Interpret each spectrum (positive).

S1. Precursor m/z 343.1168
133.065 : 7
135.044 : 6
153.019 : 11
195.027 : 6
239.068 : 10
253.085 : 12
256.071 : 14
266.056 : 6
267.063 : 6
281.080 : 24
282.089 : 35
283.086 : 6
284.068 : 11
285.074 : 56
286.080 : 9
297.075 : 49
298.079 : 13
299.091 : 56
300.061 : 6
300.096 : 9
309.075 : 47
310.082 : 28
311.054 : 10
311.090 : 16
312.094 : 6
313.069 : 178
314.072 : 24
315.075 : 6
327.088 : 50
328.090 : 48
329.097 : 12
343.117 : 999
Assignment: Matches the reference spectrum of Scutellarein tetramethyl ether. Formula C19H18O6, ion [M+H]+, structure COc1ccc(-c2cc(=O)c3c(OC)c(OC)c(OC)cc3o2)cc1. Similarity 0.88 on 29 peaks. tR 317 s.
Peaks: 343.117 precursor; 327.088 C18H15O6+; 313.069 C17H13O6+; 311.090 C18H15O5+; 309.075 C18H13O5+; 299.091 C17H15O5+; 297.075 C17H13O5+; 285.074 C16H13O5+; 281.080 C17H13O4+; 267.063 C16H11O4+; 253.085 C16H13O3+; 239.068 C15H11O3+; 195.027 C9H7O5+; 153.019 C7H5O4+; 135.044 C8H7O2+; 133.065 C9H9O+

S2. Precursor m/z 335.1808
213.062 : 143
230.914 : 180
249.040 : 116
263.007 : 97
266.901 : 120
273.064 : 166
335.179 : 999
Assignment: Unknown. tR 320 s.

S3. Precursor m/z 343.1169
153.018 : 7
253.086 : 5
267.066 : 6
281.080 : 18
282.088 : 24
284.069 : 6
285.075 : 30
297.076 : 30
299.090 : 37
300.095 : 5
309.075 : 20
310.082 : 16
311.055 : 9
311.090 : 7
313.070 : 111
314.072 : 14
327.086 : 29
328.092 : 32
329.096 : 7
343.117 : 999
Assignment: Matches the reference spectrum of Scutellarein tetramethyl ether. Formula C19H18O6, ion [M+H]+, structure COc1ccc(-c2cc(=O)c3c(OC)c(OC)c(OC)cc3o2)cc1. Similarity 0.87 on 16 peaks. tR 318 s.
Peaks: 343.117 precursor; 327.086 C18H15O6+; 313.070 C17H13O6+; 311.090 C18H15O5+; 309.075 C18H13O5+; 299.090 C17H15O5+; 297.076 C17H13O5+; 285.075 C16H13O5+; 281.080 C17H13O4+; 267.066 C16H11O4+; 253.086 C16H13O3+; 153.018 C7H5O4+

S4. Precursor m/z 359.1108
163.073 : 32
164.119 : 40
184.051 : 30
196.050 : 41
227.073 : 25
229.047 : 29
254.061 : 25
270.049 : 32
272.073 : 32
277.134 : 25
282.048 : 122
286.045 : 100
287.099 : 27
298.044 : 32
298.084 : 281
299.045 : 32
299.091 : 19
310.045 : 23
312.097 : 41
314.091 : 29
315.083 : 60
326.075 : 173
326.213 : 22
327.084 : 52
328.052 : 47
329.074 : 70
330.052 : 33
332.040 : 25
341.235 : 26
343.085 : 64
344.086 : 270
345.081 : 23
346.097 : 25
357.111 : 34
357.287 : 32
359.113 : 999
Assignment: Likely formula C19H18O7 ([M+H]+, ion C19H19O7+). Likely class: Flavonoids. tR 340 s.
Chance of each structure for C19H18O7 [M+H]+: COc1cc(OC)c2c(=O)c(O)c(-c3ccc(OC)c(OC)c3)oc2c1 22%; something else 78%
Peaks: 359.113 precursor; 327.084 C18H15O6+; 315.083 C17H15O6+; 229.047 C13H9O4+

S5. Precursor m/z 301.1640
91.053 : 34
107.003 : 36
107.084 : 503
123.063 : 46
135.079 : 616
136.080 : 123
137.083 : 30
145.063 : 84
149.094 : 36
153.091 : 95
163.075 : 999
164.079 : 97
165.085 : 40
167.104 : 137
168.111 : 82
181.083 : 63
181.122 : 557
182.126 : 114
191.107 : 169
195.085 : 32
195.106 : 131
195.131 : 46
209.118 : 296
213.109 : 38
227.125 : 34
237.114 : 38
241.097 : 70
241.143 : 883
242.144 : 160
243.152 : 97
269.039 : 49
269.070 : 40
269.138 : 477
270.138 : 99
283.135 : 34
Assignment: Likely formula C15H24O6 ([M+H]+, ion C15H25O6+). tR 341 s.
Peaks: 269.138 C14H21O5+; 241.143 C13H21O4+; 209.118 C12H17O3+; 191.107 C12H15O2+; 181.122 C11H17O2+; 163.075 C10H11O2+; 153.091 C9H13O2+; 135.079 C9H11O+; 123.063 C4H11O4+; 107.084 C8H11+

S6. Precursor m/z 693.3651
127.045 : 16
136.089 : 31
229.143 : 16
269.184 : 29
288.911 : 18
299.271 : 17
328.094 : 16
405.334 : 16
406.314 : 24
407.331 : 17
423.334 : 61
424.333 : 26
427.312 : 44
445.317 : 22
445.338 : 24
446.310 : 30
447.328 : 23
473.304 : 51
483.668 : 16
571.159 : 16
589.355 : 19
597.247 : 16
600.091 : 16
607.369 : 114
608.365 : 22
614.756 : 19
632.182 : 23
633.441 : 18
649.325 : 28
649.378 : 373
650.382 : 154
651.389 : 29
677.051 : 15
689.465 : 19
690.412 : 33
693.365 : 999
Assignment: Not annotated. tR 282 s.

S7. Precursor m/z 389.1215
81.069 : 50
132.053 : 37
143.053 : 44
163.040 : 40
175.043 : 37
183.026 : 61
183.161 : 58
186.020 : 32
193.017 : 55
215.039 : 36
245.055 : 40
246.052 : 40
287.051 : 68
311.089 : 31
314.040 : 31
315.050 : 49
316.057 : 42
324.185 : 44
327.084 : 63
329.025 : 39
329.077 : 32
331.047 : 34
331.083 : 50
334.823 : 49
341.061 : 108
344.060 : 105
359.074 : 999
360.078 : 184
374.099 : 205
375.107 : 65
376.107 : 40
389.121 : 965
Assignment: Likely formula C20H20O8 ([M+H]+, ion C20H21O8+). tR 275 s.
Peaks: 389.121 precursor; 375.107 C19H19O8+; 359.074 C18H15O8+; 341.061 C18H13O7+; 331.083 C17H15O7+; 327.084 C18H15O6+; 315.050 C16H11O7+; 287.051 C15H11O6+; 183.026 C8H7O5+; 163.040 C9H7O3+; 81.069 C6H9+

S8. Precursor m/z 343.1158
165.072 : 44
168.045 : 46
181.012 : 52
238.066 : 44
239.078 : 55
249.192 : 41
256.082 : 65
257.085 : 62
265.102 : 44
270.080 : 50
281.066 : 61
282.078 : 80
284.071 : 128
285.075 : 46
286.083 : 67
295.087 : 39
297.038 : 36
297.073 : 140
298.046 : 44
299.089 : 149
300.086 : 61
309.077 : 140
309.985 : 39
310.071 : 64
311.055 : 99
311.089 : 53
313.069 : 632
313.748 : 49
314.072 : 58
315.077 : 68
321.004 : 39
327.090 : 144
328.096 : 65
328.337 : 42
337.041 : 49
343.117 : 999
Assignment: Likely formula C19H18O6 ([M+H]+, ion C19H19O6+). Likely class: Flavonoids. tR 321 s.
Chance of each structure for C19H18O6 [M+H]+: Scutellarein tetramethyl ether, COc1ccc(-c2cc(=O)c3c(OC)c(OC)c(OC)cc3o2)cc1 7%; 2-(4-hydroxy-3-methylphenyl)-5,6,7-trimethoxychromen-4-one, COc1cc2oc(-c3ccc(O)c(C)c3)cc(=O)c2c(OC)c1OC 5%; 6-Demethoxytangeretin, COc1ccc(-c2cc(=O)c3c(OC)cc(OC)c(OC)c3o2)cc1 3%; something else 85%
Peaks: 343.117 precursor; 313.069 C17H13O6+; 311.089 C18H15O5+; 309.077 C18H13O5+; 299.089 C17H15O5+; 297.073 C17H13O5+; 181.012 C8H5O5+

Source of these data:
Sample origin: Citrus sinensis
Acquired on: maXis 4G
This injection: material: leaf; extract: ethanol (100%)
Study: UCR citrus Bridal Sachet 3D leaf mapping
